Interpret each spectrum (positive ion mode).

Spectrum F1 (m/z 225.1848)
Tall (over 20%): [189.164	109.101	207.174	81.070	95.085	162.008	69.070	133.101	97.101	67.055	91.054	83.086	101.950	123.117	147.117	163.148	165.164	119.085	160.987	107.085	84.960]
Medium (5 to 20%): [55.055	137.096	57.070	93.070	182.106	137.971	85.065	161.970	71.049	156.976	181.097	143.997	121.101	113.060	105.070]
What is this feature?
Ion formula C14H25O2+; adduct and structure open. Confidence 1.00. RT = 6.1 min.
Fragment ions: 55.055 C4H7+; 57.070 C4H9+; 67.055 C5H7+; 69.070 C5H9+; 71.049 C4H7O+; 81.070 C6H9+; 83.086 C6H11+; 85.065 C5H9O+; 91.054 C7H7+; 93.070 C7H9+; 95.085 C7H11+; 97.101 C7H13+; 105.070 C8H9+; 107.085 C8H11+; 109.101 C8H13+; 113.060 C6H9O2+; 119.085 C9H11+; 121.101 C9H13+; 123.117 C9H15+; 137.096 C9H13O+ loss of C5H12O; 147.117 C11H15+ loss of C3H10O2; 163.148 C12H19+ loss of C2H6O2; 165.164 C12H21+ loss of C2H4O2; 189.164 C14H21+ loss of 2 H2O; 207.174 C14H23O+ loss of H2O

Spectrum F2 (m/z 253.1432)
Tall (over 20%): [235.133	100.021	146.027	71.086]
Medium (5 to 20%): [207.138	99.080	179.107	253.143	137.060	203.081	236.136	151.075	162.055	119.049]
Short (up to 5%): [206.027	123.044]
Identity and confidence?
Ion C14H21O4+, likely [M+H]+ of C14H20O4; structure open. Confidence 0.93. RT = 6.0 min.
Fragment ions: 71.086 C5H11+; 99.080 C6H11O+; 119.049 C8H7O+; 123.044 C7H7O2+; 137.060 C8H9O2+; 151.075 C9H11O2+; 179.107 C11H15O2+ loss of C3H6O2; 207.138 C13H19O2+ loss of CH2O2; 235.133 C14H19O3+ loss of H2O; 253.143 C14H21O4+ (precursor)

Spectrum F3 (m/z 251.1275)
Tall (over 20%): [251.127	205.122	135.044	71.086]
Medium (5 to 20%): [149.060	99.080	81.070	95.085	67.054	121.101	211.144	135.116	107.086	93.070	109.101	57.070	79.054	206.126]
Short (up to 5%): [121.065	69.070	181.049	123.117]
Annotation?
Ion C14H19O4+, likely [M+H]+ of C14H18O4; structure open. Confidence 0.86. RT = 6.1 min.
Fragment ions: 57.070 C4H9+; 67.054 C5H7+; 69.070 C5H9+; 71.086 C5H11+; 79.054 C6H7+; 81.070 C6H9+; 93.070 C7H9+; 95.085 C7H11+; 99.080 C6H11O+; 107.086 C8H11+; 109.101 C8H13+; 121.065 C8H9O+; 121.101 C9H13+; 123.117 C9H15+; 135.044 C8H7O2+; 135.116 C10H15+; 149.060 C9H9O2+; 181.049 C9H9O4+ loss of C5H10; 205.122 C13H17O2+ loss of CH2O2; 251.127 C14H19O4+ (precursor)

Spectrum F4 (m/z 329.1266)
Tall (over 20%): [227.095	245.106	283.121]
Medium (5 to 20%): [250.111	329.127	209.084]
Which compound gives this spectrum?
No confident match or formula. RT = 6.0 min

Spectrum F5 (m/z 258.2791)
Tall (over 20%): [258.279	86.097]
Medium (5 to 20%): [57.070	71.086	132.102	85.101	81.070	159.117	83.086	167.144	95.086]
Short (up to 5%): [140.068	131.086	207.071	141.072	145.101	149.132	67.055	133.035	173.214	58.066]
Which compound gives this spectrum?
Ion formula C16H36NO+; adduct and structure open. Confidence 0.97. RT = 6.3 min.
Fragment ions: 57.070 C4H9+; 58.066 C3H8N+; 67.055 C5H7+; 71.086 C5H11+; 81.070 C6H9+; 83.086 C6H11+; 85.101 C6H13+; 86.097 C5H12N+; 95.086 C7H11+; 258.279 C16H36NO+ (precursor)

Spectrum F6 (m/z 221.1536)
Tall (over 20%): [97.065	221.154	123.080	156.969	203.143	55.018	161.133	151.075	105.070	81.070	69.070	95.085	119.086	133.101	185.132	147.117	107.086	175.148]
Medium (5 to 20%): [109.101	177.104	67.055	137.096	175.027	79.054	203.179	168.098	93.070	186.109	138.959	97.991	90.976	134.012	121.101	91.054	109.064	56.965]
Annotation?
Ion formula C14H21O2+; adduct and structure open. Confidence 1.00. RT = 6.2 min.
Fragment ions: 55.018 C3H3O+; 67.055 C5H7+; 69.070 C5H9+; 79.054 C6H7+; 81.070 C6H9+; 91.054 C7H7+; 93.070 C7H9+; 95.085 C7H11+; 97.065 C6H9O+; 105.070 C8H9+; 107.086 C8H11+; 109.064 C7H9O+; 109.101 C8H13+; 119.086 C9H11+; 121.101 C9H13+; 123.080 C8H11O+ loss of C6H10O; 133.101 C10H13+ loss of C4H8O2; 137.096 C9H13O+ loss of C5H8O; 147.117 C11H15+ loss of C3H6O2; 151.075 C9H11O2+ loss of C5H10; 161.133 C12H17+ loss of C2H4O2; 175.148 C13H19+ loss of CH2O2; 185.132 C14H17+ loss of 2 H2O; 203.143 C14H19O+ loss of H2O; 221.154 C14H21O2+ (precursor)

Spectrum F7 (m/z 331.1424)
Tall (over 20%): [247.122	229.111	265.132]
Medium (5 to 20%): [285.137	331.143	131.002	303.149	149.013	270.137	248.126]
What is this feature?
Unknown. RT = 6.3 min

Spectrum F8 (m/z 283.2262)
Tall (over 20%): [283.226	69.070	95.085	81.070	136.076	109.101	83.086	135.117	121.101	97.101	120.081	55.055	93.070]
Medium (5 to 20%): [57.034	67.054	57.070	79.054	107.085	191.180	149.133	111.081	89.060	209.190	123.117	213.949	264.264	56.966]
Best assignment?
Unknown. RT = 6.1 min

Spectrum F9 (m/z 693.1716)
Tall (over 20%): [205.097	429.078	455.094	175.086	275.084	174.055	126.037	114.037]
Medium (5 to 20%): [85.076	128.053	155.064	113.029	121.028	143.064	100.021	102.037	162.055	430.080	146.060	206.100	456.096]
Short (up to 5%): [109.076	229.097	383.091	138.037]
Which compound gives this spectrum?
No confident match or formula. RT = 5.7 min

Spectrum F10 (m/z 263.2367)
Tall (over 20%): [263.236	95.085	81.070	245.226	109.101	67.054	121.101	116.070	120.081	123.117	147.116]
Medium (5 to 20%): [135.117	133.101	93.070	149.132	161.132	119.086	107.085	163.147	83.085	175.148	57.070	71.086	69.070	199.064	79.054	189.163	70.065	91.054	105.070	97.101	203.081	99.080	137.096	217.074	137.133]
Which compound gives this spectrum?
Putatively 2,4,6-Tri-tert-butylphenol (C18H30O, [M+H]+): CC(C)(C)c1cc(C(C)(C)C)c(O)c(C(C)(C)C)c1. RT = 6.2 min.
Fragment ions: 57.070 C4H9+; 67.054 C5H7+; 69.070 C5H9+; 79.054 C6H7+; 81.070 C6H9+; 83.085 C6H11+; 91.054 C7H7+; 93.070 C7H9+; 95.085 C7H11+; 105.070 C8H9+; 107.085 C8H11+; 109.101 C8H13+; 119.086 C9H11+; 121.101 C9H13+; 123.117 C9H15+; 133.101 C10H13+; 135.117 C10H15+; 147.116 C11H15+; 149.132 C11H17+; 161.132 C12H17+; 163.147 C12H19+; 175.148 C13H19+ loss of C5H12O; 189.163 C14H21+ loss of C4H10O; 245.226 C18H29+ loss of H2O; 263.236 C18H31O+ (precursor)

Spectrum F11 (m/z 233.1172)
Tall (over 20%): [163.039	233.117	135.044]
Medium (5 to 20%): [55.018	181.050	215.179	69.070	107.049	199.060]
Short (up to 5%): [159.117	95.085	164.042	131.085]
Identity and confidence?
Ion formula C14H17O3+; adduct and structure open. Confidence 1.00. RT = 5.8 min.
Fragment ions: 55.018 C3H3O+; 69.070 C5H9+; 95.085 C7H11+; 107.049 C7H7O+; 131.085 C10H11+; 135.044 C8H7O2+ loss of C6H10O; 159.117 C12H15+ loss of C2H2O3; 163.039 C9H7O3+ loss of C5H10; 233.117 C14H17O3+ (precursor)

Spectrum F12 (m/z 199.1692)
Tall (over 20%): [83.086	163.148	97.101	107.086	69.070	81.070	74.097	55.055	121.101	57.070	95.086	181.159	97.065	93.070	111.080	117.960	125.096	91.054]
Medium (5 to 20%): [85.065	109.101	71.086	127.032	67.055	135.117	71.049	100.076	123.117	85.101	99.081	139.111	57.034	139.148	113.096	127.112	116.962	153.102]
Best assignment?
Ion formula C12H23O2+; adduct and structure open. Confidence 1.00. RT = 5.7 min.
Ranked candidates: 5-Dodecanolide, CCCCCCCC1CCCC(=O)O1 as [M+H]+: 0.30; 3-hydroxylauric acid, CCCCCCCCCC(O)CC(=O)O as [M+H-H2O]+: 0.03; something else: 0.67
Fragment ions: 55.055 C4H7+; 57.034 C3H5O+; 57.070 C4H9+; 67.055 C5H7+; 69.070 C5H9+; 71.049 C4H7O+; 71.086 C5H11+; 81.070 C6H9+; 83.086 C6H11+; 85.065 C5H9O+; 85.101 C6H13+; 91.054 C7H7+; 93.070 C7H9+; 95.086 C7H11+; 97.065 C6H9O+; 97.101 C7H13+; 99.081 C6H11O+; 107.086 C8H11+ loss of C4H12O2; 109.101 C8H13+ loss of C4H10O2; 111.080 C7H11O+ loss of C5H12O; 113.096 C7H13O+ loss of C5H10O; 121.101 C9H13+ loss of C3H10O2; 123.117 C9H15+ loss of C3H8O2; 125.096 C8H13O+ loss of C4H10O; 127.112 C8H15O+ loss of C4H8O; 135.117 C10H15+ loss of C2H8O2; 139.111 C9H15O+ loss of C3H8O; 139.148 C10H19+ loss of C2H4O2; 163.148 C12H19+ loss of 2 H2O; 181.159 C12H21O+ loss of H2O

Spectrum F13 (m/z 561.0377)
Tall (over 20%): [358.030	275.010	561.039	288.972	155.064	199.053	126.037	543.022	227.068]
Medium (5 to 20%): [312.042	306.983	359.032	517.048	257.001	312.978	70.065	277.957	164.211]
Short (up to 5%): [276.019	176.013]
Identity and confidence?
Not annotated. RT = 6.2 min

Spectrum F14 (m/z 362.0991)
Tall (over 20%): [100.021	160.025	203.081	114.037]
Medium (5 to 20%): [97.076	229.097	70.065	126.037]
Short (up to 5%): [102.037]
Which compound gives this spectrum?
Ion C17H20N3O2S2+, likely [M+H]+ of C17H19N3O2S2; structure open. Confidence 0.70. RT = 5.8 min.
Fragment ions: 70.065 C4H8N+; 97.076 C5H9N2+; 100.021 C4H6NS+; 102.037 C4H8NS+; 114.037 C5H8NS+; 126.037 C6H8NS+; 160.025 C6H10NS2+; 203.081 C11H11N2O2+; 229.097 C13H13N2O2+

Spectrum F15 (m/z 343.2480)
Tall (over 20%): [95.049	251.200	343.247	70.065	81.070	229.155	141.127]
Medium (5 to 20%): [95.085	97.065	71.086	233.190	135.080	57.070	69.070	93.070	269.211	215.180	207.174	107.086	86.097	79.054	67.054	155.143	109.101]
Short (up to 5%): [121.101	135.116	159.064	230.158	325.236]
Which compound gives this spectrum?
Ion C19H35O5+; neutral C19H34O5, RDBE 3; structure open. RT = 6.3 min.
Fragment ions: 57.070 C4H9+; 67.054 C5H7+; 69.070 C5H9+; 71.086 C5H11+; 79.054 C6H7+; 81.070 C6H9+; 93.070 C7H9+; 95.049 C6H7O+; 95.085 C7H11+; 97.065 C6H9O+; 107.086 C8H11+; 109.101 C8H13+; 121.101 C9H13+; 135.080 C9H11O+; 135.116 C10H15+; 141.127 C9H17O+; 155.143 C10H19O+; 159.064 C7H11O4+; 207.174 C14H23O+; 215.180 C16H23+; 233.190 C16H25O+; 251.200 C16H27O2+ loss of C3H8O3; 269.211 C16H29O3+ loss of C3H6O2; 325.236 C19H33O4+ loss of H2O; 343.247 C19H35O5+ (precursor)

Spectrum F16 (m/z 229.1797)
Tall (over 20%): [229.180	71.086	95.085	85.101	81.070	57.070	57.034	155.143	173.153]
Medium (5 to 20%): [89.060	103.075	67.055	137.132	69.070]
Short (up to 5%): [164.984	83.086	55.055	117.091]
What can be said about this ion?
Ion formula C13H25O3+; adduct and structure open. Likely class: Glycerolipids. Confidence 1.00. RT = 6.3 min.
Fragment ions: 55.055 C4H7+; 57.034 C3H5O+; 57.070 C4H9+; 67.055 C5H7+; 69.070 C5H9+; 71.086 C5H11+; 81.070 C6H9+; 83.086 C6H11+; 85.101 C6H13+; 95.085 C7H11+; 103.075 C5H11O2+; 117.091 C6H13O2+; 137.132 C10H17+ loss of C3H8O3; 155.143 C10H19O+ loss of C3H6O2; 173.153 C10H21O2+ loss of C3H4O; 229.180 C13H25O3+ (precursor)

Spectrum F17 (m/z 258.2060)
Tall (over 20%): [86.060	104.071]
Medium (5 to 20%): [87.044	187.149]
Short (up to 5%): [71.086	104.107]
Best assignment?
Ion C14H28NO3+, likely [M+H]+ of C14H27NO3; structure open. Confidence 0.94. RT = 6.1 min.
Ranked candidates for C14H27NO3 [M+H]+: GABA-C10:0, CCCCCCCCCC(=O)NCCCC(=O)O: 0.20; something else: 0.80
Fragment ions: 71.086 C5H11+; 86.060 C4H8NO+; 87.044 C4H7O2+; 104.071 C4H10NO2+; 104.107 C5H14NO+; 187.149 C14H19+ loss of H9NO3

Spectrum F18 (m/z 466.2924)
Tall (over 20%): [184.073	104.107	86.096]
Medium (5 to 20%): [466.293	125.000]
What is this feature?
Fragments are those of a lysophosphatidylcholine. Mass fits LPC 14:1, C22H44NO7P, as [M+H]+. Double-bond position and branching are not determined. RT = 6.1 min.
Fragment ions: 86.096 C5H12N+; 104.107 C5H14NO+; 125.000 C2H6O4P+; 184.073 C5H15NO4P+; 466.293 C22H45NO7P+ (precursor)

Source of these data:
Source given for the study: food fermentation metagenome
Acquired on: Q Exactive
Preparation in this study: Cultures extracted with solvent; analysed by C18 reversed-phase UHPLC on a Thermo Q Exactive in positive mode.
Method: C18 RP-UHPLC positive, Q Exactive
Study: cheese cultures - Jan 2018
MassIVE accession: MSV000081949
